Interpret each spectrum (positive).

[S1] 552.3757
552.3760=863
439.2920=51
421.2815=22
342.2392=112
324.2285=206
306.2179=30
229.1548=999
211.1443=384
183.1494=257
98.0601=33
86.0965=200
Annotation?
C28H50N5O6+; most likely C28H49N5O6 as [M+H]+. No structure assigned. (p = 1.00). tR 6.9 min.
Possible structures for C28H49N5O6 [M+H]+ (probability): CC(C)CC(N)C(=O)N1CCCC1C(=O)NC(CC(C)C)C(=O)N1CCCC1C(=O)NC(CC(C)C)C(=O)O, p=0.33; CCC(C)C(N)C(=O)N1CCCC1C(=O)NC(C(=O)N1CCCC1C(=O)NC(C(=O)O)C(C)CC)C(C)CC (in silico), p=0.10; none of these, p=0.57
Assigned peaks: 552.3760: C28H50N5O6+ precursor; 439.2920: C22H39N4O5+; 342.2392: C17H32N3O4+; 324.2285: C17H30N3O3+; 229.1548: C11H21N2O3+; 211.1443: C11H19N2O2+; 183.1494: C10H19N2O+; 86.0965: C5H12N+

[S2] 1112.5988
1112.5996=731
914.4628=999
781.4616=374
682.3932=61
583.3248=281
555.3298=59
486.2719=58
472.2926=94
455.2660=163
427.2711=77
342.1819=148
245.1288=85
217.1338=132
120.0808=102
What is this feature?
Not annotated. tR 6.8 min.

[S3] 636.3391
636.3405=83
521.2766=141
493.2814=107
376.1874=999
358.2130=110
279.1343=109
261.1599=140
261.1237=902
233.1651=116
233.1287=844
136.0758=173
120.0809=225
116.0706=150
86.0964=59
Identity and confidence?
C34H46N5O7+; most likely C34H45N5O7 as [M+H]+. No structure assigned. (p = 1.00). tR 6.9 min.
Possible structures for C34H45N5O7 [M+H]+ (probability): CC(C)CC(NC(=O)C(N)Cc1ccccc1)C(=O)N1CCCC1C(=O)NC(Cc1ccc(O)cc1)C(=O)N1CCCC1C(=O)O (in silico), p=0.06; CCC(C)C(NC(=O)C(N)Cc1ccccc1)C(=O)N1CCCC1C(=O)NC(Cc1ccc(O)cc1)C(=O)N1CCCC1C(=O)O (in silico), p=0.05; none of these, p=0.89
Assigned peaks: 636.3405: C34H46N5O7+ precursor; 493.2814: C28H37N4O4+; 376.1874: C19H26N3O5+; 358.2130: C20H28N3O3+; 279.1343: C14H19N2O4+; 261.1599: C15H21N2O2+; 261.1237: C14H17N2O3+; 233.1651: C14H21N2O+; 233.1287: C13H17N2O2+; 136.0758: C8H10NO+; 120.0809: C8H10N+; 116.0706: C5H10NO2+; 86.0964: C5H12N+

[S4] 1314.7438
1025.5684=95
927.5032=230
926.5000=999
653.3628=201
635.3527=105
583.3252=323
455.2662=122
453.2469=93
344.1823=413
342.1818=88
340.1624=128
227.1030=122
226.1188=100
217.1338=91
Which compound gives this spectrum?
No confident match or formula. tR 7.6 min.

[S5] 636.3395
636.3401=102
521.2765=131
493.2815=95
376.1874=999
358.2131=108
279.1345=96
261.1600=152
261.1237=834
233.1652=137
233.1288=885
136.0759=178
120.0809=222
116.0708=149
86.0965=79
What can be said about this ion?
C34H46N5O7+; most likely C34H45N5O7 as [M+H]+. No structure assigned. (p = 1.00). tR 7.0 min.
Possible structures for C34H45N5O7 [M+H]+ (probability): CC(C)CC(NC(=O)C(N)Cc1ccccc1)C(=O)N1CCCC1C(=O)NC(Cc1ccc(O)cc1)C(=O)N1CCCC1C(=O)O (in silico), p=0.06; CCC(C)C(NC(=O)C(N)Cc1ccccc1)C(=O)N1CCCC1C(=O)NC(Cc1ccc(O)cc1)C(=O)N1CCCC1C(=O)O (in silico), p=0.05; none of these, p=0.89
Assigned peaks: 636.3401: C34H46N5O7+ precursor; 521.2765: C29H37N4O5+; 493.2815: C28H37N4O4+; 358.2131: C20H28N3O3+; 279.1345: C14H19N2O4+; 261.1600: C15H21N2O2+; 261.1237: C14H17N2O3+; 233.1652: C14H21N2O+; 233.1288: C13H17N2O2+; 136.0759: C8H10NO+; 120.0809: C8H10N+; 116.0708: C5H10NO2+; 86.0965: C5H12N+

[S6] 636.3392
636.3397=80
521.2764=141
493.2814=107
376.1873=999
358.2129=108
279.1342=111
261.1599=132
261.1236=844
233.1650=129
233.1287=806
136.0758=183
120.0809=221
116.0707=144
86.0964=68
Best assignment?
C34H46N5O7+; most likely C34H45N5O7 as [M+H]+. No structure assigned. (p = 1.00). tR 6.8 min.
Possible structures for C34H45N5O7 [M+H]+ (probability): CC(C)CC(NC(=O)C(N)Cc1ccccc1)C(=O)N1CCCC1C(=O)NC(Cc1ccc(O)cc1)C(=O)N1CCCC1C(=O)O (in silico), p=0.06; CCC(C)C(NC(=O)C(N)Cc1ccccc1)C(=O)N1CCCC1C(=O)NC(Cc1ccc(O)cc1)C(=O)N1CCCC1C(=O)O (in silico), p=0.05; none of these, p=0.89
Assigned peaks: 636.3397: C34H46N5O7+ precursor; 521.2764: C29H37N4O5+; 493.2814: C28H37N4O4+; 376.1873: C19H26N3O5+; 358.2129: C20H28N3O3+; 279.1342: C14H19N2O4+; 261.1599: C15H21N2O2+; 261.1236: C14H17N2O3+; 233.1650: C14H21N2O+; 233.1287: C13H17N2O2+; 136.0758: C8H10NO+; 120.0809: C8H10N+; 116.0707: C5H10NO2+; 86.0964: C5H12N+

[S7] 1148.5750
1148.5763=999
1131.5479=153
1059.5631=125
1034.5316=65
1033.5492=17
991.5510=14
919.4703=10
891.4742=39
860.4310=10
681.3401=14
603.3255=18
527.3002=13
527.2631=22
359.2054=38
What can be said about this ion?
Not annotated. tR 7.4 min.

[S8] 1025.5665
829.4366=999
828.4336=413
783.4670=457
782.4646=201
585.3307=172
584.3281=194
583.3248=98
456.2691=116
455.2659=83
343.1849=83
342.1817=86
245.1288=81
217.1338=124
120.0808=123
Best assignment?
No annotation. tR 6.8 min.

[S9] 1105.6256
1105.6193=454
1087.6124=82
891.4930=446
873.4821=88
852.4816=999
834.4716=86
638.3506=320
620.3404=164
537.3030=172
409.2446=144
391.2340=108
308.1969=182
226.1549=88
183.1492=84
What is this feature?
No confident match or formula. tR 6.5 min.

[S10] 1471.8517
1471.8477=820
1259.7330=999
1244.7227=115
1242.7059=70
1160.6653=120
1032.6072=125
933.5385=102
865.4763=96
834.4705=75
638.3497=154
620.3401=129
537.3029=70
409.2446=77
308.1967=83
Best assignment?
No confident match or formula. tR 6.7 min.

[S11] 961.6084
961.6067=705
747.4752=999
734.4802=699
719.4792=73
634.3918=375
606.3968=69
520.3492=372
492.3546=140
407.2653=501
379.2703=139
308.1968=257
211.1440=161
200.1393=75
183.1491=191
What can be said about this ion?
Not annotated. tR 7.3 min.

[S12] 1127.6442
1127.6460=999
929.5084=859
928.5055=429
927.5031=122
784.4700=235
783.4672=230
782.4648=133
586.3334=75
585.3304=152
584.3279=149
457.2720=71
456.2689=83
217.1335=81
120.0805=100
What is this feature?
Unassigned. tR 6.9 min.

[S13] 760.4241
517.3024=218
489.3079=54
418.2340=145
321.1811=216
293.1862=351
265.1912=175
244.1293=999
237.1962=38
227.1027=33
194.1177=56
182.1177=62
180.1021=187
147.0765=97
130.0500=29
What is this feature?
Not annotated. tR 7.2 min.

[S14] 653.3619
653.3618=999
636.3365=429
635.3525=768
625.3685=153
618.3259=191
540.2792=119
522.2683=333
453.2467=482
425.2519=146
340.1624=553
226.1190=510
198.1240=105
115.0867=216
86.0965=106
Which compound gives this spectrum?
C29H49N8O9+; most likely C29H48N8O9 as [M+H]+. No structure assigned. (p = 1.00). tR 6.5 min.
Assigned peaks: 653.3618: C29H49N8O9+ precursor; 636.3365: C29H46N7O9+ (loss of NH3); 635.3525: C29H47N8O8+ (loss of H2O); 618.3259: C29H44N7O8+ (loss of H2O + NH3); 340.1624: C16H24N2O6+•; 226.1190: C10H16N3O3+; 198.1240: C9H16N3O2+; 115.0867: C5H11N2O+; 86.0965: C5H12N+

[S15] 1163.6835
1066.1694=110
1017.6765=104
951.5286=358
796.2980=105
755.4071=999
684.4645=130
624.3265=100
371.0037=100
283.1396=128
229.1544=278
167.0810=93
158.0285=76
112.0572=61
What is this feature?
Not annotated. tR 7.4 min.

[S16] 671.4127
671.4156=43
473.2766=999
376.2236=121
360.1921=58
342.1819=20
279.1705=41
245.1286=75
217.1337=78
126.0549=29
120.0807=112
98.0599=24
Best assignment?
C35H55N6O7+; most likely C35H54N6O7 as [M+H]+. No structure assigned. Likely class: Polypeptides. (p = 1.00). tR 7.3 min.
Possible structures for C35H54N6O7 [M+H]+ (probability): CC(C)CC(NC(=O)C(Cc1ccccc1)NC(=O)C1CCCN1C(=O)C1CCCN1C(=O)C(NC(=O)C(N)C(C)C)C(C)C)C(=O)O, p=0.47; CCC(C)C(NC(=O)C(Cc1ccccc1)NC(=O)C1CCCN1C(=O)C1CCCN1C(=O)C(NC(=O)C(N)C(C)C)C(C)C)C(=O)O (in silico), p=0.03; none of these, p=0.50
Assigned peaks: 671.4156: C35H55N6O7+ precursor; 376.2236: C20H30N3O4+; 360.1921: C19H26N3O4+; 279.1705: C15H23N2O3+; 245.1286: C14H17N2O2+; 217.1337: C13H17N2O+; 120.0807: C8H10N+

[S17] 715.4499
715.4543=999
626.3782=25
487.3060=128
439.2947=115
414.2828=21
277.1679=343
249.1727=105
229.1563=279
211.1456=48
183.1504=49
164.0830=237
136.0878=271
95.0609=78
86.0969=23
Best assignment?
No annotation. tR 7.1 min.

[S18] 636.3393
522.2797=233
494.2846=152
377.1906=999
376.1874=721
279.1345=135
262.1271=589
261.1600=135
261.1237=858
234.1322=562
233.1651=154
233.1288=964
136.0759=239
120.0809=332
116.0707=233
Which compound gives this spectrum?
C34H46N5O7+; most likely C34H45N5O7 as [M+H]+. No structure assigned. (p = 1.00). tR 6.9 min.
Assigned peaks: 494.2846: C25H40N3O7+; 377.1906: C14H27N5O7+•; 279.1345: C14H19N2O4+; 261.1600: C15H21N2O2+; 261.1237: C14H17N2O3+; 233.1651: C14H21N2O+; 233.1288: C13H17N2O2+; 136.0759: C8H10NO+; 120.0809: C8H10N+; 116.0707: C5H10NO2+

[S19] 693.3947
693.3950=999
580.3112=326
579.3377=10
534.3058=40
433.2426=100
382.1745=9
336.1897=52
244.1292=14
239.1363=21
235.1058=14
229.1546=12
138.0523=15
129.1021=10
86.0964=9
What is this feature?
C35H54N6NaO7+; most likely C35H54N6O7 as [M+Na]+. No structure assigned. Likely class: Polypeptides. (p = 0.97). tR 7.3 min.
Possible structures for C35H54N6O7 [M+Na]+ (probability): CC(C)CC(NC(=O)C(Cc1ccccc1)NC(=O)C1CCCN1C(=O)C1CCCN1C(=O)C(NC(=O)C(N)C(C)C)C(C)C)C(=O)O, p=0.45; CCC(C)C(NC(=O)C(Cc1ccccc1)NC(=O)C1CCCN1C(=O)C1CCCN1C(=O)C(NC(=O)C(N)C(C)C)C(C)C)C(=O)O (in silico), p=0.05; none of these, p=0.50
Assigned peaks: 693.3950: C35H54N6NaO7+ precursor; 433.2426: C20H34N4NaO5+; 336.1897: C15H27N3NaO4+; 244.1292: C10H18N3O4+; 239.1363: C10H20N2NaO3+; 235.1058: C10H16N2NaO3+; 138.0523: C5H9NNaO2+

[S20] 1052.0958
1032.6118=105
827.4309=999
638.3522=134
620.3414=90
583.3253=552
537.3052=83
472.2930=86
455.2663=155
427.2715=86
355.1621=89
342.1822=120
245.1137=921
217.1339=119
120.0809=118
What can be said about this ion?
No confident match or formula. tR 7.5 min.

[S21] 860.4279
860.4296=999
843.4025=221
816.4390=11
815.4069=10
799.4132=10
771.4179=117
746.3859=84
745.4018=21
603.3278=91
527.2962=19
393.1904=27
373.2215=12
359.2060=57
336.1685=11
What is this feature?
C41H59N9NaO10+; most likely C41H59N9O10 as [M+Na]+. No structure assigned. Likely class: Peptidomimetics. (p = 0.97). tR 6.4 min.
Possible structures for C41H59N9O10 [M+Na]+ (probability): CCC(C)C(NC(=O)C1CCCN1C(=O)CNC(=O)C1CCCN1C(=O)C(Cc1ccccc1)NC(=O)C1CCCN1)C(=O)N1CCCC1C(=O)NC(CC(N)=O)C(=O)O, p=0.22; CC(C)CC(NC(=O)C1CCCN1C(=O)CNC(=O)C1CCCN1C(=O)C(Cc1ccccc1)NC(=O)C1CCCN1)C(=O)N1CCCC1C(=O)NC(CC(N)=O)C(=O)O (in silico), p=0.09; none of these, p=0.69
Assigned peaks: 860.4296: C41H59N9NaO10+ precursor; 843.4025: C41H56N8NaO10+ (loss of NH3); 816.4390: C40H59N9NaO8+ (loss of CO2); 815.4069: C40H56N8NaO9+ (loss of CH3NO)

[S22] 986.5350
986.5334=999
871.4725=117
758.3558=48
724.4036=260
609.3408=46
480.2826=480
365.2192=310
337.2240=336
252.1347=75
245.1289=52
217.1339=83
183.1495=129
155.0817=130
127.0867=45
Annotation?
C51H72N9O11+; most likely C51H71N9O11 as [M+H]+. No structure assigned. (p = 0.93). tR 7.1 min.
Possible structures for C51H71N9O11 [M+H]+ (probability): CCC(C)C(NC(=O)C1CCCN1C(=O)CNC(=O)C1CCCN1C(=O)C(Cc1ccccc1)NC(=O)C1CCCN1C(=O)C(Cc1ccc(O)cc1)NC(=O)C(N)C(C)C)C(=O)N1CCCC1C(=O)O, p=0.52; CC(C)CC(NC(=O)C1CCCN1C(=O)CNC(=O)C1CCCN1C(=O)C(Cc1ccccc1)NC(=O)C1CCCN1C(=O)C(Cc1ccc(O)cc1)NC(=O)C(N)C(C)C)C(=O)N1CCCC1C(=O)O (in silico), p=0.03; none of these, p=0.45
Assigned peaks: 986.5334: C51H72N9O11+ precursor; 365.2192: C19H25N8+; 337.2240: C17H29N4O3+; 252.1347: C12H18N3O3+; 245.1289: C14H17N2O2+; 217.1339: C13H17N2O+; 183.1495: C10H19N2O+; 155.0817: C7H11N2O2+; 127.0867: C6H11N2O+

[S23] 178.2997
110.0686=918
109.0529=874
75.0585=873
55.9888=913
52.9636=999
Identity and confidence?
Unassigned. tR 6.9 min.

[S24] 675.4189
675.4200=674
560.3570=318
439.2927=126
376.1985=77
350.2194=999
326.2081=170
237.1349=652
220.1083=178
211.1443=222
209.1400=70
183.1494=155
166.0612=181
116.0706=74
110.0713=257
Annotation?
C33H55N8O7+; most likely C33H54N8O7 as [M+H]+. No structure assigned. Likely class: Polypeptides. (p = 0.98). tR 6.5 min.
Assigned peaks: 675.4200: C33H55N8O7+ precursor; 439.2927: C23H35N8O+; 376.1985: C18H26N5O4+; 237.1349: C11H17N4O2+; 220.1083: C11H14N3O2+; 211.1443: C11H19N2O2+; 209.1400: C10H17N4O+; 183.1494: C10H19N2O+; 166.0612: C7H8N3O2+; 116.0706: C5H10NO2+; 110.0713: C5H8N3+

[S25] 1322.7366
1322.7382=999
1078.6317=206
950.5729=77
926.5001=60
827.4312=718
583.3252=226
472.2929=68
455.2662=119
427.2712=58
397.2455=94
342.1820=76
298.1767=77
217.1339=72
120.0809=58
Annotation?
No confident match or formula. tR 7.1 min.

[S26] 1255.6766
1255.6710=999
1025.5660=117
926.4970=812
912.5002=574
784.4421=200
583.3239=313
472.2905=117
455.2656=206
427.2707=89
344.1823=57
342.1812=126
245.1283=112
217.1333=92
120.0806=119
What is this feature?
Unknown. tR 7.3 min.

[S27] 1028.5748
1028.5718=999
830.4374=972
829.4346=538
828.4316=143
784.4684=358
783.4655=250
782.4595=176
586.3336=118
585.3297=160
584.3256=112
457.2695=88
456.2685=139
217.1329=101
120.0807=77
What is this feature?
No confident match or formula. tR 6.9 min.

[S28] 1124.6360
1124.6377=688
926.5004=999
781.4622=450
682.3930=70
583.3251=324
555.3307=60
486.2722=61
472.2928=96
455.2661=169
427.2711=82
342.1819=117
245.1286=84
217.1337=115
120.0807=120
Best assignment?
No annotation. tR 7.0 min.

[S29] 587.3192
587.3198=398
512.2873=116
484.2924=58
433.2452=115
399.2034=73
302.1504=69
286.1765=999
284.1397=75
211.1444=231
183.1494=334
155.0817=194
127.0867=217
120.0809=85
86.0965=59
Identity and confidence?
C29H43N6O7+; most likely C29H42N6O7 as [M+H]+. No structure assigned. Likely class: Polypeptides. (p = 1.00). tR 6.4 min.
Possible structures for C29H42N6O7 [M+H]+ (probability): CC(C)CC(NC(=O)C1CCCN1C(=O)C(Cc1ccccc1)NC(=O)C1CCCN1C(=O)CN)C(=O)NCC(=O)O (in silico), p=0.13; CCC(C)C(NC(=O)C1CCCN1C(=O)C(Cc1ccccc1)NC(=O)C1CCCN1C(=O)CN)C(=O)NCC(=O)O (in silico), p=0.06; none of these, p=0.81
Assigned peaks: 587.3198: C29H43N6O7+ precursor; 512.2873: C27H38N5O5+ (loss of C2H5NO2); 484.2924: C26H38N5O4+; 433.2452: C22H33N4O5+; 302.1504: C16H20N3O3+; 286.1765: C13H24N3O4+; 284.1397: C16H18N3O2+; 211.1444: C11H19N2O2+; 183.1494: C10H19N2O+; 155.0817: C7H11N2O2+; 127.0867: C6H11N2O+; 120.0809: C8H10N+; 86.0965: C5H12N+

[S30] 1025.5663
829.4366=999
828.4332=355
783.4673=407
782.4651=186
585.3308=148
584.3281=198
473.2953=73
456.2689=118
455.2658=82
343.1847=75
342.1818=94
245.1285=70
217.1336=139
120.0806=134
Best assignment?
No confident match or formula. tR 6.9 min.

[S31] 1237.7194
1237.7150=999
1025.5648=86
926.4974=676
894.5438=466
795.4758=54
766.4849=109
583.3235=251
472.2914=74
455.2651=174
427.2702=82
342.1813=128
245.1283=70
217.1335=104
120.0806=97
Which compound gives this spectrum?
No annotation. tR 7.5 min.

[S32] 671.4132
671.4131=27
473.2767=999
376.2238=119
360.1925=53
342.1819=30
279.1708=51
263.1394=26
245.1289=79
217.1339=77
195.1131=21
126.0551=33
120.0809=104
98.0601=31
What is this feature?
C35H55N6O7+; most likely C35H54N6O7 as [M+H]+. No structure assigned. Likely class: Polypeptides. (p = 1.00). tR 7.2 min.
Possible structures for C35H54N6O7 [M+H]+ (probability): CC(C)CC(NC(=O)C(Cc1ccccc1)NC(=O)C1CCCN1C(=O)C1CCCN1C(=O)C(NC(=O)C(N)C(C)C)C(C)C)C(=O)O, p=0.47; CCC(C)C(NC(=O)C(Cc1ccccc1)NC(=O)C1CCCN1C(=O)C1CCCN1C(=O)C(NC(=O)C(N)C(C)C)C(C)C)C(=O)O (in silico), p=0.03; none of these, p=0.50
Assigned peaks: 671.4131: C35H55N6O7+ precursor; 279.1708: C15H23N2O3+; 245.1289: C14H17N2O2+; 217.1339: C13H17N2O+; 120.0809: C8H10N+

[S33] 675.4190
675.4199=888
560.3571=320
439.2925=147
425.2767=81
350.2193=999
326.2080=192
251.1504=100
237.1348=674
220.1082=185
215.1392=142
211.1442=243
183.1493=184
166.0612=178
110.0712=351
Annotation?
C33H55N8O7+; most likely C33H54N8O7 as [M+H]+. No structure assigned. Likely class: Polypeptides. (p = 0.98). tR 6.5 min.
Assigned peaks: 675.4199: C33H55N8O7+ precursor; 439.2925: C23H35N8O+; 350.2193: C17H28N5O3+; 251.1504: C12H19N4O2+; 237.1348: C11H17N4O2+; 220.1082: C11H14N3O2+; 215.1392: C10H19N2O3+; 211.1442: C11H19N2O2+; 183.1493: C10H19N2O+; 166.0612: C7H8N3O2+; 110.0712: C5H8N3+

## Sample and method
MS platform: Orbitrap Fusion Lumos
Preparation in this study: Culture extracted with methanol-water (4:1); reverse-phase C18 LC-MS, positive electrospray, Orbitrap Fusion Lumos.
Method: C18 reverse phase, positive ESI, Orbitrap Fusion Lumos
Run type: pooled QC
Study: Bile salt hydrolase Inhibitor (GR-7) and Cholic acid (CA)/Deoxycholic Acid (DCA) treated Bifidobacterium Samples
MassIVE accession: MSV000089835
